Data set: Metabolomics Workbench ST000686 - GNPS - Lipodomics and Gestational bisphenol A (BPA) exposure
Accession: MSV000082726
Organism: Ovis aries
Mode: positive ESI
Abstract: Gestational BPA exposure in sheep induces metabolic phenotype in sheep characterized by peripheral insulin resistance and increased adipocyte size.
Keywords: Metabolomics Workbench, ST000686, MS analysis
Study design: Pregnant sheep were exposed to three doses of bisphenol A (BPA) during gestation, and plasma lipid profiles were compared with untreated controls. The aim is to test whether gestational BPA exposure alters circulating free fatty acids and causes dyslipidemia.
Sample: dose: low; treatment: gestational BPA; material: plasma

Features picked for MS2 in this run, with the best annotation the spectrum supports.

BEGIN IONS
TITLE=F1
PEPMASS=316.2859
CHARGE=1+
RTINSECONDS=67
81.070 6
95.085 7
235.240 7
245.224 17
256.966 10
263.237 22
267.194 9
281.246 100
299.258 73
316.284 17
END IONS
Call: The ion is C18H38NO3+. Likely class: Fatty Acyls. (p = 1.00).
Peak assignments: m/z 81.070 C6H9+ | m/z 95.085 C7H11+ | m/z 235.240 C17H31+ | m/z 245.224 C18H29+ | m/z 263.237 C18H31O+ | m/z 281.246 C18H33O2+ | m/z 299.258 C18H35O3+ | m/z 316.284 precursor

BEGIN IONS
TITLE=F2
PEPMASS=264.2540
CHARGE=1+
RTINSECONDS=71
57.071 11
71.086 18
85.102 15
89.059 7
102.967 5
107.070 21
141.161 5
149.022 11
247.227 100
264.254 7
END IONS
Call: Ion C14H34NO3+, likely [M+NH4]+ of C14H30O3; structure open. (p = 0.92).
Chance of each structure for C14H30O3 [M+NH4]+: 2-(2-decoxyethoxy)ethanol, CCCCCCCCCCOCCOCCO, p=42% | 2-[2-(8-methylnonoxy)ethoxy]ethanol, CC(C)CCCCCCCOCCOCCO, p=5% | 2-[2-(3-methylnonoxy)ethoxy]ethanol, CCCCCCC(C)CCOCCOCCO, p=4% | 2-[2-(7-methylnonoxy)ethoxy]ethanol, CCC(C)CCCCCCOCCOCCO, p=3% | something else, p=46%
Peak assignments: m/z 57.071 C4H9+ | m/z 71.086 C5H11+ | m/z 85.102 C6H13+ | m/z 107.070 C4H11O3+ | m/z 247.227 C14H31O3+ | m/z 264.254 precursor

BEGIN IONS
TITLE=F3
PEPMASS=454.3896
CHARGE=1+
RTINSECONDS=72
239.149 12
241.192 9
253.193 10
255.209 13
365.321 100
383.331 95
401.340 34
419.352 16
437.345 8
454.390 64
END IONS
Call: Ion C27H52NO4+, likely [M+NH4]+ of C27H48O4; structure open. Likely class: Steroids and steroid derivatives. (p = 0.94).
Chance of each structure for C27H48O4 [M+NH4]+: 5beta-cholestane-3alpha,7alpha,12alpha,26-tetrol, CC(CO)CCCC(C)C1CCC2C3C(O)CC4CC(O)CCC4(C)C3CC(O)C12C, p=11% | Cholestane-3,7,12,25-tetrol, CC(CCCC(C)(C)O)C1CCC2C3C(O)CC4CC(O)CCC4(C)C3CC(O)C12C, p=9% | 5beta-Cholestane-3alpha,7alpha,12alpha,23-tetrol, CC(C)CC(O)CC(C)C1CCC2C3C(O)CC4CC(O)CCC4(C)C3CC(O)C12C, p=7% | 5beta-cholestane-3alpha,7alpha,12alpha,24-tetrol, CC(C)C(O)CCC(C)C1CCC2C3C(O)CC4CC(O)CCC4(C)C3CC(O)C12C, p=4% | something else, p=69%
Peak assignments: m/z 365.321 C27H41+ | m/z 383.331 C27H43O+ | m/z 401.340 C27H45O2+ | m/z 419.352 C27H47O3+ | m/z 454.390 precursor

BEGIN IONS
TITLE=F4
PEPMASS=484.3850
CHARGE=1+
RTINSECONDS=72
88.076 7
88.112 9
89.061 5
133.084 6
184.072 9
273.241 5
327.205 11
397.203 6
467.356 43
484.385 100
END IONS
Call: The ion is C24H54NO8+. Likely class: Organooxygen compounds. (p = 0.99).
Peak assignments: m/z 89.061 C4H9O2+ | m/z 133.084 C6H13O3+ | m/z 467.356 C24H51O8+ | m/z 484.385 precursor

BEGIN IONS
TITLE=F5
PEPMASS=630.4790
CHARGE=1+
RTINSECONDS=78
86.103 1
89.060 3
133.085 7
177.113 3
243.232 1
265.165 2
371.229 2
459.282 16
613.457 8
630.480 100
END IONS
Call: Ion C31H68NO11+, likely [M+NH4]+ of C31H64O11; structure open. Likely class: Organooxygen compounds. (p = 0.96).
Chance of each structure for C31H64O11 [M+NH4]+: CCCCCCCCCCCOCCOCCOCCOCCOCCOCCOCCOCCOCCOCCO, p=22% | CCCCCC(CCCCC)OCCOCCOCCOCCOCCOCCOCCOCCOCCOCCO, p=10% | CCCCCCCCCC(C)OCCOCCOCCOCCOCCOCCOCCOCCOCCOCCO (in silico), p=6% | something else, p=62%
Peak assignments: m/z 89.060 C4H9O2+ | m/z 133.085 C6H13O3+ | m/z 177.113 C8H17O4+ | m/z 243.232 C15H31O2+ | m/z 265.165 C12H25O6+ | m/z 371.229 C16H35O9+ | m/z 459.282 C20H43O11+ | m/z 630.480 precursor

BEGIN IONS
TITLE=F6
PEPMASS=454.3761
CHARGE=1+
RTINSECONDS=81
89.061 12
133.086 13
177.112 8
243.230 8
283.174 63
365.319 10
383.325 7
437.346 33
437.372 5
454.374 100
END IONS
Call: Ion C23H52NO7+, likely [M+NH4]+ of C23H48O7; structure open. Likely class: Organooxygen compounds. (p = 0.95).
Chance of each structure for C23H48O7 [M+NH4]+: CCCCCCCCCCCOCCOCCOCCOCCOCCOCCO, p=39% | CCCCCCCCCC(C)OCCOCCOCCOCCOCCOCCO (in silico), p=3% | something else, p=58%
Peak assignments: m/z 133.086 C6H13O3+ | m/z 177.112 C8H17O4+ | m/z 243.230 C15H31O2+ | m/z 283.174 C12H27O7+ | m/z 437.346 C23H49O7+ | m/z 454.374 precursor

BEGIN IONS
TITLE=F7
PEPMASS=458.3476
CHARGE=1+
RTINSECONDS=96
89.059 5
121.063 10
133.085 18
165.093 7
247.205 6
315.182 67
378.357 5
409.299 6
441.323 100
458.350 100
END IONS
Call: Ion C25H48NO6+, likely [M+NH4]+ of C25H44O6; structure open. Likely class: Benzene and substituted derivatives. (p = 0.98).
Chance of each structure for C25H44O6 [M+NH4]+: CCCCCCC(C)(C)c1ccc(OCCOCCOCCOCCOCCO)cc1, p=50% | CCCCCCCCCc1ccc(OCCOCCOCCOCCOCCO)cc1, p=6% | CCC(C)CCC(CC)c1ccc(OCCOCCOCCOCCOCCO)cc1, p=4% | CCCCCC(C)(CC)c1ccc(OCCOCCOCCOCCOCCO)cc1, p=4% | something else, p=36%
Peak assignments: m/z 247.205 C17H27O+ | m/z 315.182 C16H27O6+ | m/z 441.323 C25H45O6+ | m/z 458.350 precursor

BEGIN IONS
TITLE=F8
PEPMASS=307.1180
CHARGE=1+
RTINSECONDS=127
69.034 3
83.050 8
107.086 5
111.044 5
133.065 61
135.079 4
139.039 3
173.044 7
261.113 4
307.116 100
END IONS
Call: The ion is C16H19O6+. (p = 0.96).
Peak assignments: m/z 69.034 C4H5O+ | m/z 83.050 C5H7O+ | m/z 107.086 C8H11+ | m/z 111.044 C6H7O2+ | m/z 133.065 C9H9O+ | m/z 139.039 C7H7O3+ | m/z 173.044 C7H9O5+ | m/z 261.113 C15H17O4+ | m/z 307.116 precursor

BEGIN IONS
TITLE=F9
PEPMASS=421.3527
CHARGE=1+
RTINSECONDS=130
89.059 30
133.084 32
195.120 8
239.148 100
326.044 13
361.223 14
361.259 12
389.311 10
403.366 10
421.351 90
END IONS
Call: The ion is C23H49O6+. This ion alone may not settle the call. (p = 0.97).
Peak assignments: m/z 239.148 C10H23O6+ | m/z 421.351 precursor

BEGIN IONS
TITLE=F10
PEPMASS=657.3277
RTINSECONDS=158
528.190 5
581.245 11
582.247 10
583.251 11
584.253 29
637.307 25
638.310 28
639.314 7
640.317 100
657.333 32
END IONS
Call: Unassigned.

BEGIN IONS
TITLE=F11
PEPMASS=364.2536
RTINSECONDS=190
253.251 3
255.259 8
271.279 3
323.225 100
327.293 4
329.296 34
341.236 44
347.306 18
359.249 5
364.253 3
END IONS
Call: No confident match or formula.

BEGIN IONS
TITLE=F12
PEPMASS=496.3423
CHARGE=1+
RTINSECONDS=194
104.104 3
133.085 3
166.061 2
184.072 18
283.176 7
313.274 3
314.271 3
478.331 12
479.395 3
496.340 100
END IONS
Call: The ion is C24H51NO7P+. Likely class: Glycerophospholipids. (p = 1.00).
Peak assignments: m/z 184.072 C5H15NO4P+ | m/z 313.274 C19H37O3+ | m/z 314.271 C18H36NO3+ | m/z 478.331 C24H49NO6P+ | m/z 496.340 precursor

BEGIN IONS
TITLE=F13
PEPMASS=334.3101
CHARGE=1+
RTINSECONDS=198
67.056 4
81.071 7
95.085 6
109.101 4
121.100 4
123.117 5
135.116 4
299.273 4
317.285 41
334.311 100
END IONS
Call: The ion is C22H40NO+. (p = 0.99).
Peak assignments: m/z 81.071 C6H9+ | m/z 95.085 C7H11+ | m/z 109.101 C8H13+ | m/z 121.100 C9H13+ | m/z 123.117 C9H15+ | m/z 135.116 C10H15+ | m/z 299.273 C22H35+ | m/z 317.285 C22H37O+ | m/z 334.311 precursor

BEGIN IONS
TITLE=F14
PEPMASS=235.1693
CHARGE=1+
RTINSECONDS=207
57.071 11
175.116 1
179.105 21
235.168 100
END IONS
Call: Ion C15H23O2+, likely [M+H]+ of C15H22O2; structure open. (p = 0.91).
Chance of each structure for C15H22O2 [M+H]+: 3,5-Ditert-butyl-4-hydroxybenzaldehyde, CC(C)(C)c1cc(C=O)cc(C(C)(C)C)c1O, p=44% | 3,5-Di-tert-butylsalicylaldehyde, CC(C)(C)c1cc(C=O)c(O)c(C(C)(C)C)c1, p=12% | something else, p=44%
Peak assignments: m/z 179.105 C11H15O2+ | m/z 235.168 precursor

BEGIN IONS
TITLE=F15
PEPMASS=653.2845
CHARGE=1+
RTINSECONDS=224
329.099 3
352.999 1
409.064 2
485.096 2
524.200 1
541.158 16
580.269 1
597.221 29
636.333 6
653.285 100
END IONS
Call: C36H40F3N2O6+ fits the precursor and fragments; [M+H]+ of C36H39F3N2O6. Structure not assigned.
Peak assignments: m/z 485.096 C24H16F3N2O6+ | m/z 541.158 C28H24F3N2O6+ | m/z 597.221 C32H32F3N2O6+ | m/z 653.285 precursor

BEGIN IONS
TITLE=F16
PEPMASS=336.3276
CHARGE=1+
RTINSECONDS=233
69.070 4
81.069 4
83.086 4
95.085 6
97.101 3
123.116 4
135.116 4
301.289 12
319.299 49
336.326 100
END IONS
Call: The ion is C22H42NO+. (p = 0.99).
Peak assignments: m/z 69.070 C5H9+ | m/z 81.069 C6H9+ | m/z 83.086 C6H11+ | m/z 95.085 C7H11+ | m/z 97.101 C7H13+ | m/z 123.116 C9H15+ | m/z 135.116 C10H15+ | m/z 301.289 C22H37+ | m/z 319.299 C22H39O+ | m/z 336.326 precursor

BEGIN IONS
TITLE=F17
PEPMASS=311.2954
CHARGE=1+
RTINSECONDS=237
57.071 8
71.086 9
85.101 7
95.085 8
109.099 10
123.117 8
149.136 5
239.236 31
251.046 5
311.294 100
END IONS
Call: The ion is C20H39O2+. (p = 0.99).
Peak assignments: m/z 57.071 C4H9+ | m/z 71.086 C5H11+ | m/z 85.101 C6H13+ | m/z 95.085 C7H11+ | m/z 123.117 C9H15+ | m/z 239.236 C16H31O+ | m/z 311.294 precursor

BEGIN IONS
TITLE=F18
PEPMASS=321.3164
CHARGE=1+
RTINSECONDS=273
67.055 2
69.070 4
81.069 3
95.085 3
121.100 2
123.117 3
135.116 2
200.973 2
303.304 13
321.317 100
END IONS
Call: The ion is C22H41O+. (p = 0.98).
Peak assignments: m/z 67.055 C5H7+ | m/z 69.070 C5H9+ | m/z 81.069 C6H9+ | m/z 95.085 C7H11+ | m/z 121.100 C9H13+ | m/z 123.117 C9H15+ | m/z 135.116 C10H15+ | m/z 303.304 C22H39+ | m/z 321.317 precursor

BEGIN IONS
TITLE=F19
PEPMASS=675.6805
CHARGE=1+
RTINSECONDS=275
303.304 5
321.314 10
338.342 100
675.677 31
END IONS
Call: The ion is C44H87N2O2+. Likely class: Fatty Acyls. (p = 0.98).
Peak assignments: m/z 303.304 C22H39+ | m/z 321.314 C22H41O+ | m/z 338.342 C22H44NO+ | m/z 675.677 precursor

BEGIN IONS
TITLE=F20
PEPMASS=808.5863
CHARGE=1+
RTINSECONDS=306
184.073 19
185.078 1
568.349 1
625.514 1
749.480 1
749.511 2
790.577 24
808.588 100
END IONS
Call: Ion C46H83NO8P+, likely [M+H]+ of C46H82NO8P; structure open. Likely class: Glycerophospholipids. (p = 0.93).
Peak assignments: m/z 184.073 C5H15NO4P+ | m/z 749.511 C43H74O8P+ | m/z 790.577 C46H81NO7P+ | m/z 808.588 precursor

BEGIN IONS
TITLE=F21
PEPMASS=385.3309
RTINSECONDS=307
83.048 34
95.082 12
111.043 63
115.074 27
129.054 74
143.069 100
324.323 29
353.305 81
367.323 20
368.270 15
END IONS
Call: No annotation.

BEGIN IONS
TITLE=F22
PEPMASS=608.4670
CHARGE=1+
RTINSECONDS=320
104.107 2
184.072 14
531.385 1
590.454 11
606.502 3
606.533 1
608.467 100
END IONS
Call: lysophosphatidylcholine; LPC 24:0; C32H66NO7P; [M+H]+. Branching and the place of the chain on the backbone are not determined.
Peak assignments: m/z 104.107 C5H14NO+ | m/z 184.072 C5H15NO4P+ | m/z 590.454 C32H65NO6P+ | m/z 608.467 precursor

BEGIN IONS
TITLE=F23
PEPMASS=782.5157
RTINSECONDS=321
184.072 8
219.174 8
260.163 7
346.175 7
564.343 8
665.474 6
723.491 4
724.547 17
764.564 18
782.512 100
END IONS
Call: Unknown.

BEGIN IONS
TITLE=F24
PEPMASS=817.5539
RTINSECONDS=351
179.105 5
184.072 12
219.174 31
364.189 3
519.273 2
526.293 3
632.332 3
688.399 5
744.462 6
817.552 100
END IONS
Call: No annotation.

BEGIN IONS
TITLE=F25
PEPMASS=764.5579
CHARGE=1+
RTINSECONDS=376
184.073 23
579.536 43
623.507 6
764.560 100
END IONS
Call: Level 3: PC O-36:6 | C44H78NO7P | [M+H]+.
Peak assignments: m/z 184.073 C5H15NO4P+ | m/z 579.536 C37H71O4+ | m/z 623.507 C41H67O4+ | m/z 764.560 precursor

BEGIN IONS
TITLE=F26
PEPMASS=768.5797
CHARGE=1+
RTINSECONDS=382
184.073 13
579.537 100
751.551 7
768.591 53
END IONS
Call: Ion C40H83NO10P+, likely [M+NH4]+ of C40H79O10P; structure open. Likely class: Glycerophospholipids. (p = 0.99).
Peak assignments: m/z 184.073 C5H15NO4P+ | m/z 579.537 C37H71O4+ | m/z 751.551 C40H80O10P+

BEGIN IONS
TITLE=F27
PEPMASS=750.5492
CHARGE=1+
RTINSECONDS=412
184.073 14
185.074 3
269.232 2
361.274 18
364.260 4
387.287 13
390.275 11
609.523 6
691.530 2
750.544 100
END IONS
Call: The ion is C43H77NO7P+. Likely class: Glycerophospholipids. (p = 0.95).
Peak assignments: m/z 184.073 C5H15NO4P+ | m/z 361.274 C23H37O3+ | m/z 387.287 C25H39O3+ | m/z 609.523 C41H69O3+ | m/z 750.544 precursor

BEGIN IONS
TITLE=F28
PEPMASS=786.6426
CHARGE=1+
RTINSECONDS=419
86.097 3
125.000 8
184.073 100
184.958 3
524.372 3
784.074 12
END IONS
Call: The ion is C45H89NO7P+. Likely class: Glycerophospholipids. (p = 0.91).
Peak assignments: m/z 125.000 C2H6O4P+ | m/z 184.073 C5H15NO4P+

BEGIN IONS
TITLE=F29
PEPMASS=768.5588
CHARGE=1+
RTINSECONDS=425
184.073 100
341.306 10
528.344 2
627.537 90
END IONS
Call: The ion is C43H79NO8P+. Likely class: Glycerophospholipids. (p = 1.00).
Peak assignments: m/z 184.073 C5H15NO4P+ | m/z 341.306 C21H41O3+ | m/z 627.537 C41H71O4+

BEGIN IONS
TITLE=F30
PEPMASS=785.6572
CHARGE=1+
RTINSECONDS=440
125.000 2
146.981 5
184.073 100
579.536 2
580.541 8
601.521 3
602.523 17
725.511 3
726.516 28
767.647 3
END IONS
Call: Lipid SM 40:2;O2 (C45H89N2O6P, [M+H]+); chains and positions are not fixed. (p = 0.98).
Peak assignments: m/z 184.073 C5H15NO4P+ | m/z 602.523 C35H73NO4P+
